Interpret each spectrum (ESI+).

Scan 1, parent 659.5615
"360.298","234";"359.294","1000" "C24H39O2+";"341.284","198" "C24H37O+";"323.274","168" "C24H35+";"283.263","325" "C18H35O2+";"265.253","385" "C18H33O+";"249.184","147";"247.241","194" "C18H31+";"195.138","205" "C12H19O2+";"191.179","141" "C14H23+";"177.164","178" "C13H21+";"163.148","278" "C12H19+";"149.132","356" "C11H17+";"135.117","250" "C10H15+"
What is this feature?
Ion C42H75O5+, likely [M+H]+ of C42H74O5; structure open. Class: Steroids and steroid derivatives. It comes off at 663 s.

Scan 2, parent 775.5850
"773.542","23";"756.538","22";"755.527","50";"433.265","21";"415.252","37";"401.290","38";"400.291","249";"399.287","1000" "C24H40NaO3+";"397.242","35";"360.300","32";"359.294","107" "C24H39O2+";"209.078","33";"197.078","24";"123.042","30"
Identity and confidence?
The ion is C48H80NaO6+. Class: Steroids and steroid derivatives. It comes off at 446 s.

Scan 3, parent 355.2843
"263.234","294";"175.148","353" "C13H19+";"161.132","399";"147.117","653" "C11H15+";"135.116","346" "C10H15+";"133.102","474" "C10H13+";"123.117","257" "C9H15+";"121.101","453";"119.084","320";"109.101","678" "C8H13+";"107.086","351" "C8H11+";"95.086","1000" "C7H11+";"93.069","312" "C7H9+";"81.070","471" "C6H9+"
Which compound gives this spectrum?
Ion C21H39O4+, likely [M+H]+ of C21H38O4; structure open. Class: Fatty Acyls. It comes off at 479 s.

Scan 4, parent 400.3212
"359.295","590" "C24H39O2+ loss of C2H3N";"341.284","257" "C24H37O+ loss of C2H5NO";"323.273","582" "C24H35+ loss of C2H7NO2";"195.138","286" "C12H19O2+";"175.148","316" "C13H19+";"163.148","516" "C12H19+";"161.132","257" "C12H17+";"149.133","986" "C11H17+";"147.116","305" "C11H15+";"135.117","1000" "C10H15+";"121.101","519";"109.102","414" "C8H13+";"107.086","438" "C8H11+";"95.085","524" "C7H11+"
What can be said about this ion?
The ion is C26H42NO2+. It comes off at 447 s.

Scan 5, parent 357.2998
"339.290","300" "C21H39O3+ loss of H2O";"265.251","534";"247.243","521" "C18H31+";"149.133","627" "C11H17+";"135.117","1000" "C10H15+";"123.080","375";"121.101","977";"109.102","694" "C8H13+";"107.085","281" "C8H11+";"97.101","453" "C7H13+";"97.064","354" "C6H9O+";"95.085","870" "C7H11+";"83.086","364" "C6H11+";"81.070","378" "C6H9+"
Best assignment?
Level 3: C21H40O4 | [M+H]+ | MG 18:1 or isomer. The chain is known only by its carbons and double bonds. It comes off at 511 s.

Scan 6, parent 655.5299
"358.282","187";"357.278","1000" "C24H37O2+";"355.264","101" "C24H35O2+";"341.155","120";"329.157","139";"295.154","91" "C16H23O5+";"265.252","99" "C18H33O+";"255.121","109";"237.111","131";"223.094","95";"209.079","132";"179.107","101" "C11H15O2+";"123.080","105";"123.041","177"
What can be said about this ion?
The ion is C42H71O5+. This ion alone may not settle the call. It comes off at 600 s.

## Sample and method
Organism listed for the study: Homo sapiens
Acquired on: maXis
Preparation in this study: Ethanol extraction of food, fecal and plasma samples; C18 reversed-phase UHPLC, positive polarity, Bruker maXis Impact qTOF LC-MS/MS.
Extract: ethanol
Method: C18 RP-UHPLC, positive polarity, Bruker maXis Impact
Data set: CIAO C18-LC-MS/MS Positive Polarity
